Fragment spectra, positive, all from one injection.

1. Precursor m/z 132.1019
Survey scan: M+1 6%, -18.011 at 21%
strong (>30%): 55.0545 [C4H7+ (loss of C2H7NO2)] 72.0808 [C4H10N+ (loss of C2H4O2)] 115.0753 [C6H11O2+ (loss of NH3)] 132.1013 [precursor]
medium (5-30%): 52.9942 91.8968
Which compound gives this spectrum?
C6H14NO2+; most likely C6H13NO2 as [M+H]+. No structure assigned. Confidence 0.85. Retention time: 7.0 min. Collision energy 53.

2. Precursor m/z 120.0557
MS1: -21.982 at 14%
strong (>30%): 52.0187 [C3H2N+ (loss of C3H4N2)] 79.0216 79.0295 [C4H3N2+ (loss of C2H3N)]
medium (5-30%): 104.1322
Annotation?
Composition C6H6N3+; not identified further. Confidence 1.00. Retention time: 6.8 min. Collision energy 53.

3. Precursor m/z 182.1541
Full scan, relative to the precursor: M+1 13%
strong (>30%): 58.0656 [C3H8N+]
medium (5-30%): 55.0546 [C4H7+] 59.0496 [C3H7O+] 79.0545 [C6H7+] 81.0701 [C6H9+] 83.0492 [C5H7O+ (loss of C6H13N)] 124.1127 [C8H14N+ (loss of C3H6O)] 141.1135 152.1072 [C9H14NO+ (loss of C2H6)] 182.1548 [precursor]
weak (<5%): 71.9033 90.8862 92.0007 116.9727 118.8566 159.0959
What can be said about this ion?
Composition C11H20NO+; not identified further. Confidence 0.99. Retention time: 6.2 min. Collision energy 53.

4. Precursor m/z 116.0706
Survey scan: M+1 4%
strong (>30%): 71.0129 [C3H3O2+ (loss of C2H7N)] 88.0394 [C3H6NO2+ (loss of C2H4)]
medium (5-30%): 116.0709 [precursor]
weak (<5%): 58.0654 [C3H8N+ (loss of C2H2O2)] 59.0331 60.9157 70.0287 75.0634
Identity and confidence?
C5H10NO2+; most likely C5H9NO2 as [M+H]+. No structure assigned. Confidence 0.90. Retention time: 6.9 min. Collision energy 53.
Chance of each structure for C5H9NO2 [M+H]+: 3-ethoxyprop-2-enamide, CCOC=CC(N)=O 0.10 | other 0.90

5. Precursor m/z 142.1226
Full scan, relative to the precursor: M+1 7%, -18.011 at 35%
strong (>30%): 84.0809 [C5H10N+ (loss of C3H6O)] 101.0792 124.1122 [C8H14N+ (loss of H2O)] 142.1231 [precursor]
medium (5-30%): 58.0656 [C3H8N+ (loss of C5H8O)] 92.0001 100.0759 [C5H10NO+ (loss of C3H6)] 127.0033
Annotation?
Composition C8H16NO+; not identified further. Confidence 1.00. Retention time: 7.0 min. Collision energy 53.

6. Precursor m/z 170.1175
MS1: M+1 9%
strong (>30%): 58.0655 [C3H8N+]
medium (5-30%): 69.0337 [C4H5O+] 170.1176 [precursor]
weak (<5%): 94.0657 110.0971 [C7H12N+ (loss of C2H4O2)] 112.0763 [C6H10NO+ (loss of C3H6O)] 152.1079 [C9H14NO+ (loss of H2O)]
Which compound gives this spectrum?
C9H16NO2+; most likely C9H15NO2 as [M+H]+. No structure assigned. Confidence 0.71. Retention time: 7.0 min. Collision energy 53.

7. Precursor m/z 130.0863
strong (>30%): 71.0129 [C3H3O2+ (loss of C3H9N)] 88.0394 [C3H6NO2+ (loss of C3H6)]
medium (5-30%): 57.0703 [C4H9+ (loss of C2H3NO2)] 60.0560 71.0606 74.0965 [C4H12N+ (loss of C2O2)] 85.0397 87.0042 113.9640
weak (<5%): 53.0026 68.0245 70.0289 72.9372 85.0509 88.0871 110.0198
Which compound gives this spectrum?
C6H12NO2+; most likely C6H11NO2 as [M+H]+. No structure assigned. Confidence 0.93. Retention time: 7.2 min. Collision energy 53.
Chance of each structure for C6H11NO2 [M+H]+: CC(C)NC(=O)C=CO (in silico) 0.09 | 3-propoxyprop-2-enamide, CCCOC=CC(N)=O 0.03 | 3-hydroxy-N-propylprop-2-enamide, CCCNC(=O)C=CO 0.03 | other 0.85

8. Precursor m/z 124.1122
strong (>30%): 124.1123 [precursor]
medium (5-30%): 83.0607 94.0653 [C6H8N+ (loss of C2H6)] 107.0854 [C8H11+ (loss of NH3)]
Best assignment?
Composition C8H14N+; not identified further. Confidence 0.94. Retention time: 6.1 min. Collision energy 53.

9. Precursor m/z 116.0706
strong (>30%): 58.0655 [C3H8N+ (loss of C2H2O2)]
medium (5-30%): 99.0805
What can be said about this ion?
Composition C5H10NO2+; not identified further. Confidence 0.99. Retention time: 7.3 min. Collision energy 53.

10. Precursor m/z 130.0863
strong (>30%): 71.0130 [C3H3O2+ (loss of C3H9N)] 88.0395 [C3H6NO2+ (loss of C3H6)]
medium (5-30%): 57.0703 [C4H9+ (loss of C2H3NO2)] 60.0561 71.0606 74.0966 [C4H12N+ (loss of C2O2)] 85.0398
weak (<5%): 53.0027 70.0289 [C3H4NO+ (loss of C3H8O)] 72.9374 87.0042 110.0201 113.9636
Which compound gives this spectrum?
C6H12NO2+; most likely C6H11NO2 as [M+H]+. No structure assigned. Confidence 0.94. Retention time: 6.5 min. Collision energy 53.
Chance of each structure for C6H11NO2 [M+H]+: CC(C)NC(=O)C=CO (in silico) 0.09 | 3-propoxyprop-2-enamide, CCCOC=CC(N)=O 0.03 | 3-hydroxy-N-propylprop-2-enamide, CCCNC(=O)C=CO 0.03 | other 0.85

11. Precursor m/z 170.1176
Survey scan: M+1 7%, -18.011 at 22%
strong (>30%): 58.0655 [C3H8N+] 67.0428 112.0758 [C6H10NO+ (loss of C3H6O)] 152.1074 [C9H14NO+ (loss of H2O)] 170.1170 [precursor]
Which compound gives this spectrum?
Composition C9H16NO2+; not identified further. Confidence 0.98. Retention time: 6.6 min. Collision energy 53.

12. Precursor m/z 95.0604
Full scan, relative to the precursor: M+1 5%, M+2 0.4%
strong (>30%): 54.0343 [C3H4N+ (loss of C2H3N)]
medium (5-30%): 95.0606 [precursor]
weak (<5%): 55.0421
Identity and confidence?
Composition C5H7N2+; not identified further. Confidence 0.98. Retention time: 7.2 min. Collision energy 53.

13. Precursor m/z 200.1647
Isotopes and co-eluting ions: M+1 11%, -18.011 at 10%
strong (>30%): 58.0655 [C3H8N+] 59.0495 [C3H7O+] 84.0809 [C5H10N+] 124.1124 [C8H14N+ (loss of C3H8O2)] 142.1230 [C8H16NO+ (loss of C3H6O)] 182.1540 [C11H20NO+ (loss of H2O)] 200.1649 [precursor]
medium (5-30%): 55.0547 [C4H7+] 68.0499 [C4H6N+] 83.0860 [C6H11+] 101.0599 [C5H9O2+ (loss of C6H13N)] 107.0859 [C8H11+ (loss of C3H11NO2)] 121.1018 [C9H13+ (loss of C2H9NO2)] 125.0966 [C8H13O+ (loss of C3H9NO)] 139.1122 [C9H15O+ (loss of C2H7NO)]
weak (<5%): 67.0544 [C5H7+] 79.0543 [C6H7+] 107.1291 129.8892
Annotation?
Tentative composition C11H22NO2+. Confidence 0.78. Retention time: 6.6 min. Collision energy 53.

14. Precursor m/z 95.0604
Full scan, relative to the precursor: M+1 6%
strong (>30%): 54.0343 [C3H4N+ (loss of C2H3N)]
medium (5-30%): 95.0605 [precursor]
weak (<5%): 55.0421
Which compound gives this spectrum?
Composition C5H7N2+; not identified further. Confidence 1.00. Retention time: 6.8 min. Collision energy 53.

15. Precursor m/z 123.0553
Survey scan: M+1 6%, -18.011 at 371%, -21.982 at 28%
strong (>30%): 95.0605 [C5H7N2+ (loss of CO)] 123.0554 [precursor]
medium (5-30%): 68.0496 [C4H6N+ (loss of C2HNO)] 78.0339 [C5H4N+ (loss of CH3NO)]
weak (<5%): 100.1223
Identity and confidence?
C6H7N2O+; most likely C6H6N2O as [M+H]+. No structure assigned. Confidence 0.90. Retention time: 6.9 min. Collision energy 53.

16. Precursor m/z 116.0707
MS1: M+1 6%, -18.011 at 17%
strong (>30%): 71.0129 [C3H3O2+ (loss of C2H7N)] 88.0395 [C3H6NO2+ (loss of C2H4)]
medium (5-30%): 116.0709 [precursor]
weak (<5%): 70.0292 [C3H4NO+ (loss of C2H6O)] 75.1001 90.9925
What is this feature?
C5H10NO2+; most likely C5H9NO2 as [M+H]+. No structure assigned. Confidence 0.94. Retention time: 6.5 min. Collision energy 53.

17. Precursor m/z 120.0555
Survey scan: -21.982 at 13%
strong (>30%): 52.0186 [C3H2N+ (loss of C3H4N2)] 79.0214 79.0292 [C4H3N2+ (loss of C2H3N)]
medium (5-30%): 61.0066 102.0912
What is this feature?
Composition C6H6N3+; not identified further. Confidence 0.98. Retention time: 7.2 min. Collision energy 53.

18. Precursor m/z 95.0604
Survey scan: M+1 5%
strong (>30%): 54.0343 [C3H4N+ (loss of C2H3N)]
weak (<5%): 55.0421 95.0605 [precursor]
Best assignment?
Composition C5H7N2+; not identified further. Confidence 1.00. Retention time: 6.5 min. Collision energy 53.

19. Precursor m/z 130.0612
strong (>30%): 71.0130 [C3H3O2+ (loss of CH5N3)] 88.0395 [C3H6NO2+ (loss of CH2N2)]
medium (5-30%): 57.0703 60.0561 71.0605 [C3H7N2+ (loss of CHNO2)] 74.0966 85.0398 [C3H5N2O+ (loss of CH3NO)]
weak (<5%): 70.0289 [C3H4NO+ (loss of CH4N2O)] 87.0042
Annotation?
C4H8N3O2+; most likely C4H7N3O2 as [M+H]+. No structure assigned. Confidence 0.97. Retention time: 6.4 min. Collision energy 53.

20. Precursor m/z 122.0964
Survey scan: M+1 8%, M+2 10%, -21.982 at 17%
strong (>30%): 122.0966 [precursor]
medium (5-30%): 79.0544 [C6H7+ (loss of C2H5N)] 107.0732 [C7H9N+•]
weak (<5%): 81.0702 [C6H9+ (loss of C2H3N)] 92.0007 103.9199 106.0651 [C7H8N+ (loss of CH4)]
Best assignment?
Composition C8H12N+; not identified further. Class: Pyridines and derivatives. Confidence 1.00. Retention time: 6.6 min. Collision energy 53.

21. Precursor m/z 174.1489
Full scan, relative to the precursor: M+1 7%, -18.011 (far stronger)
strong (>30%): 58.0655 [C3H8N+] 59.0495 [C3H7O+]
medium (5-30%): 52.9828 56.9545 97.0255 98.0967 [C6H12N+ (loss of C3H8O2)] 116.1072 [C6H14NO+ (loss of C3H6O)] 132.0803 174.1492 [precursor]
Best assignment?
Composition C9H20NO2+; not identified further. Confidence 1.00. Retention time: 6.6 min. Collision energy 53.
Chance of each structure for C9H21NO3 [M+H-H2O]+: Triisopropanolamine, CC(O)CN(CC(C)O)CC(C)O 0.26 | other 0.74

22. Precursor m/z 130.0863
strong (>30%): 71.0130 [C3H3O2+ (loss of C3H9N)] 88.0395 [C3H6NO2+ (loss of C3H6)]
medium (5-30%): 57.0703 [C4H9+ (loss of C2H3NO2)] 60.0560 70.0653 [C4H8N+ (loss of C2H4O2)] 71.0606 74.0966 [C4H12N+ (loss of C2O2)] 85.0399 87.0041
weak (<5%): 53.0026 70.0289 72.0808 72.9372 85.0508 96.0094 110.0204 113.9636 130.0865 [precursor]
Which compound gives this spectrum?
C6H12NO2+; most likely C6H11NO2 as [M+H]+. No structure assigned. Confidence 0.93. Retention time: 6.8 min. Collision energy 53.
Chance of each structure for C6H11NO2 [M+H]+: CC(C)NC(=O)C=CO (in silico) 0.09 | 3-propoxyprop-2-enamide, CCCOC=CC(N)=O 0.03 | 3-hydroxy-N-propylprop-2-enamide, CCCNC(=O)C=CO 0.03 | other 0.85

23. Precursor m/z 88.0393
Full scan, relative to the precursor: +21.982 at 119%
strong (>30%): 71.0129 [C3H3O2+ (loss of NH3)]
medium (5-30%): 56.0498 60.0810 70.0654 71.0492 88.0394 [precursor]
Annotation?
Composition C3H6NO2+; not identified further. Confidence 1.00. Retention time: 6.9 min. Collision energy 53.

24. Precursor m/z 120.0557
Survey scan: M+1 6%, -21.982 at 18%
strong (>30%): 52.0186 [C3H2N+ (loss of C3H4N2)] 79.0215 79.0291 [C4H3N2+ (loss of C2H3N)]
medium (5-30%): 56.0623 93.0629
What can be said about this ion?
Composition C6H6N3+; not identified further. Confidence 0.91. Retention time: 6.4 min. Collision energy 53.

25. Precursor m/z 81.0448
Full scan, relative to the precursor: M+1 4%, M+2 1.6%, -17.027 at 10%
strong (>30%): 53.9979 54.0343 [C3H4N+ (loss of HCN)] 81.0448 [precursor]
weak (<5%): 67.0291
Identity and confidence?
C4H5N2+; most likely C4H4N2 as [M+H]+. No structure assigned. Confidence 0.90. Retention time: 7.2 min. Collision energy 53.
Chance of each structure for C4H4N2 [M+H]+: Pyrimidine, c1cncnc1 0.30 | Pyrazine, c1cnccn1 0.17 | Succinonitrile, N#CCCC#N 0.09 | Pyridazine, c1ccnnc1 0.08 | cyclobut-3-ene-1,2-diimine, N=c1ccc1=N 0.06 | other 0.30

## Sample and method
MS platform: Thermo Q Exactive Orbitrap
Run type: blank
Study: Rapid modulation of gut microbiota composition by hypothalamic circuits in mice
